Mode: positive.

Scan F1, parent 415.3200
69.0701;6% C5H9+
119.0854;100% C9H11+
120.0892;4%
121.1009;5% C9H13+
131.0853;3%
133.1004;3%
147.1165;4%
157.1014;5% C12H13+
159.1163;7% C12H15+
163.1117;5% C11H15O+
253.1944;15% C19H25+
271.2059;25% C19H27O+
272.2080;4%
273.2217;4% C19H29O+
415.3229;10% C27H43O3+ (precursor)
Annotation?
The ion is C27H43O3+. Class: Prenol lipids. Retention 5.6 min.

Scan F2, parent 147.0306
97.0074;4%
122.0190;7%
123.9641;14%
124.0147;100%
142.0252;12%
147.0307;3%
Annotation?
No confident match or formula. Retention 5.9 min.

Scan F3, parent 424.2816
69.0702;4% C5H9+
83.0856;3% C6H11+
84.0808;14% C5H10N+
123.0414;3%
155.0101;5% C3H8O5P+
252.2683;100% C17H34N+
253.2714;12%
270.2788;55% C17H36NO+
271.2823;4%
350.2454;6% C17H37NO4P+ (C3H6O2 lost)
406.2713;21% C20H41NO5P+ (H2O lost)
424.2823;21% C20H43NO6P+ (precursor)
Annotation?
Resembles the [M+H]+ spectrum of LPE O-16:1 (m/z 438.2979); the precursor differs by -CH2. That gives C20H42NO6P ([M+H]+). Most simply one CH2 fewer (demethylated form or lower homolog), position undetermined. The scaffold is a hypothesis. Retention 6.0 min.

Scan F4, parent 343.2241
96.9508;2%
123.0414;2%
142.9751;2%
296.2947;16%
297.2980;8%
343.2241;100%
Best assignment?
No annotation. Retention 6.0 min.

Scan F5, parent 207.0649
84.9596;36%
91.0542;14% C7H7+
102.9705;5%
115.9637;11%
119.0489;26% C8H7O+ (C3H4O3 lost)
123.0437;6% C7H7O2+ (C4H4O2 lost)
133.0645;7% C9H9O+ (C2H2O3 lost)
133.9749;5%
136.0513;7% C8H8O2+•
143.9963;7%
147.0439;26% C9H7O2+ (C2H4O2 lost)
148.0862;5%
149.0591;9% C9H9O2+ (C2H2O2 lost)
151.0751;17% C9H11O2+ (C2O2 lost)
164.0464;29% C9H8O3+•
179.0700;40% C10H11O3+ (CO lost)
192.0416;12% C10H8O4+•
207.0648;100% C11H11O4+ (precursor)
Identity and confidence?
Ion C11H11O4+, likely [M+H]+ of C11H10O4; structure open. Retention 5.4 min.

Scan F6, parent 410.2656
56.0501;4% C3H6N+
58.0657;4%
62.9669;4%
67.0548;4%
69.0703;6% C5H9+
81.0698;4% C6H9+
83.0854;4%
84.0807;10% C5H10N+
116.1502;4%
123.0415;6%
155.0111;7% C3H8O5P+
238.2527;100% C16H32N+
239.2558;10%
256.2632;49% C16H34NO+
257.2674;5%
336.2292;7% C16H35NO4P+ (C3H6O2 lost)
392.2545;21% C19H39NO5P+ (H2O lost)
410.2668;24% C19H41NO6P+ (precursor)
Which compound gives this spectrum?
[M+H]+ of LPE O-14:1, C19H40NO6P. Retention 5.7 min.

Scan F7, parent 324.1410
81.0699;22% C6H9+
95.0852;8% C7H11+
115.0389;13% C5H7O3+
123.1167;58% C9H15+
155.0314;100% C5H8NaO4+
219.1665;6%
277.1407;56%
305.1768;6%
324.1414;27% C14H23NNaO6+ (precursor)
Identity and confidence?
Ion C14H23NNaO6+, likely [M+Na]+ of C14H23NO6; structure open. Class: Fatty Acyls. Retention 5.5 min.

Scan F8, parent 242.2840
57.0703;20% C4H9+
63.0776;3%
71.0857;29% C5H11+
91.0542;18%
92.9341;3%
105.0700;24%
130.1587;12% C8H20N+
215.0708;3%
242.2839;100% C16H36N+ (precursor)
Which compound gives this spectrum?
The ion is C16H36N+. Class: Organonitrogen compounds. Retention 5.4 min.

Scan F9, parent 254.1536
56.9654;4%
57.0707;4% C4H9+
95.0854;7% C7H11+
105.0697;100% C8H9+
122.0962;57% C8H12N+
254.1530;18% C17H20NO+ (precursor)
What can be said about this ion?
Ion C17H20NO+, likely [M+H]+ of C17H19NO; structure open. Class: Fatty Acyls. Retention 5.0 min.

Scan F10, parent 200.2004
57.0703;6% C4H9+
64.9776;3%
69.0700;3% C5H9+
71.0858;3% C5H11+
74.0602;3% C3H8NO+
83.0852;3% C6H11+
88.0756;17% C4H10NO+
102.0912;11% C5H12NO+ (C7H14 lost)
116.1072;3% C6H14NO+ (C6H12 lost)
131.0857;3%
145.1016;3%
166.1970;2%
200.2006;100% C12H26NO+ (precursor)
Which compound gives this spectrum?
Ion C12H26NO+, likely [M+H]+ of C12H25NO; structure open. Class: Fatty Acyls. Retention 6.0 min.
Possible structures for C12H25NO [M+H]+ (probability): Dodecanamide, CCCCCCCCCCCC(N)=O 0.38; N,N-Dimethyldecanamide, CCCCCCCCCC(=O)N(C)C 0.06; other 0.56

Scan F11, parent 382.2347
69.0702;9% C5H9+
71.9228;3%
84.0807;13% C5H10N+
95.0852;5% C7H11+
97.1009;4% C7H13+
109.1016;4%
147.1160;5%
155.0101;5% C3H8O5P+
209.0779;7%
210.2213;100% C14H28N+
211.2247;8%
215.1221;4%
228.2320;49% C14H30NO+
364.2237;27% C17H35NO5P+ (H2O lost)
382.2343;13% C17H37NO6P+ (precursor)
Best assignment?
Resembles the [M+H]+ spectrum of LPE O-16:1 (m/z 438.2979); the precursor differs by -C4H8. That gives C17H36NO6P ([M+H]+). Likely change: C4H8 fewer (shorter chain). Treat the relationship as a lead only. Retention 5.2 min.

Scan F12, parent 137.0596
55.0183;44% C3H3O+ (C5H6O lost)
55.9348;9%
56.9651;4%
67.0544;9% C5H7+ (C3H2O2 lost)
79.0544;25% C6H7+ (C2H2O2 lost)
81.0699;100% C6H9+ (C2O2 lost)
95.0490;3%
95.0854;19%
109.0647;28% C7H9O+ (CO lost)
109.1011;7%
122.0729;3%
128.9508;11%
137.0594;54% C8H9O2+ (precursor)
Best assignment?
The ion is C8H9O2+. Retention 5.8 min.

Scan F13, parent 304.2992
58.0655;19% C3H8N+
65.0348;4%
69.9220;3%
91.0542;59% C7H7+
93.9243;3%
119.9165;3%
212.2368;29% C14H30N+ (C7H8 lost)
304.2997;100% C21H38N+ (precursor)
Annotation?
The ion is C21H38N+. Class: Benzene and substituted derivatives. Retention 6.2 min.

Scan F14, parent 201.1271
64.9775;5%
79.0541;5% C6H7+
145.0643;30% C10H9O+ (C4H8 lost)
145.1010;9% C11H13+ (C3H4O lost)
173.0959;57% C12H13O+ (C2H4 lost)
201.1270;100% C14H17O+ (precursor)
Which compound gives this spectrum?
The ion is C14H17O+. Retention 5.1 min.
Possible structures for C14H18O2 [M+H-H2O]+ (probability): 3-(4-ethoxyphenyl)cyclohex-2-en-1-ol, CCOc1ccc(C2=CC(O)CCC2)cc1 0.09; cyclopenten-1-yl-(4-ethoxyphenyl)methanol, CCOc1ccc(C(O)C2=CCCC2)cc1 0.05; 6-(4-ethoxyphenyl)bicyclo[3.1.0]hexan-6-ol, CCOc1ccc(C2(O)C3CCCC32)cc1 0.03; 1-(4-ethoxyphenyl)cyclohex-2-en-1-ol, CCOc1ccc(C2(O)C=CCCC2)cc1 0.03; other 0.80

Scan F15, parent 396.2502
84.0808;9% C5H10N+
97.1007;4% C7H13+
155.0101;5% C3H8O5P+
224.2148;5%
224.2372;100% C15H30N+
225.2403;7%
242.2476;34% C15H32NO+
322.2154;7%
378.2402;17% C18H37NO5P+ (H2O lost)
396.2472;20% C18H39NO6P+ (precursor)
Annotation?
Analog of LPE O-16:1; mass difference -42.0470, -C3H6. So [M+H]+ of C18H38NO6P. Most simply C3H6 fewer (shorter chain), position undetermined. The link is tentative. Retention 5.4 min.

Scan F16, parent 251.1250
189.1273;7%
193.0832;72% C9H14NaO3+ (C3H6O lost)
194.1671;6%
251.1249;100% C12H20NaO4+ (precursor)
Which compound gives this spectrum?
The ion is C12H20NaO4+. Retention 6.4 min.

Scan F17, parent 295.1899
81.0699;10% C6H9+
109.1009;8% C8H13+
111.0437;10% C6H7O2+
123.0415;16%
137.0595;100% C8H9O2+
165.0905;10% C10H13O2+
175.1128;11%
179.0674;17%
195.0991;15%
203.1807;7%
231.1730;7% C16H23O+ (CH2O2 + H2O lost)
237.1099;41%
249.1860;7%
277.1792;26% C17H25O3+ (H2O lost)
What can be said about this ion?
The ion is C17H27O4+. Retention 5.8 min.

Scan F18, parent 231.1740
69.0702;5% C5H9+
81.0696;5% C6H9+
83.0491;8% C5H7O+
94.0181;5%
95.0852;7% C7H11+
119.0854;9% C9H11+
119.9277;5%
121.1003;10% C9H13+
123.0804;6% C8H11O+
133.1009;9% C10H13+ (C6H10O lost)
135.0801;6% C9H11O+ (C7H12 lost)
143.0853;5% C11H11+ (C5H12O lost)
147.1172;9% C11H15+ (C5H8O lost)
148.0881;4% C10H12O+•
157.1010;6% C12H13+ (C4H10O lost)
159.1158;5% C12H15+ (C4H8O lost)
161.0956;37% C11H13O+ (C5H10 lost)
161.1329;7% C12H17+ (C4H6O lost)
163.1112;9% C11H15O+ (C5H8 lost)
171.1168;11% C13H15+ (C3H8O lost)
175.1115;29% C12H15O+ (C4H8 lost)
175.1485;6% C13H19+ (C3H4O lost)
189.1272;12% C13H17O+ (C3H6 lost)
203.1787;11% C15H23+ (CO lost)
213.1629;21% C16H21+ (H2O lost)
231.1740;100% C16H23O+ (precursor)
Which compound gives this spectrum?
The ion is C16H23O+. Retention 5.8 min.

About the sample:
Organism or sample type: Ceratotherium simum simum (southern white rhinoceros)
MS platform: Q Exactive
Sex: male
Health: healthy
Material: feces
Extract: methanol-water (1:1)
Method: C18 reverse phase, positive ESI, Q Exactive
Study: SD Zoo - Rhino fecal samples 2019
Tags: Rhino, fecal
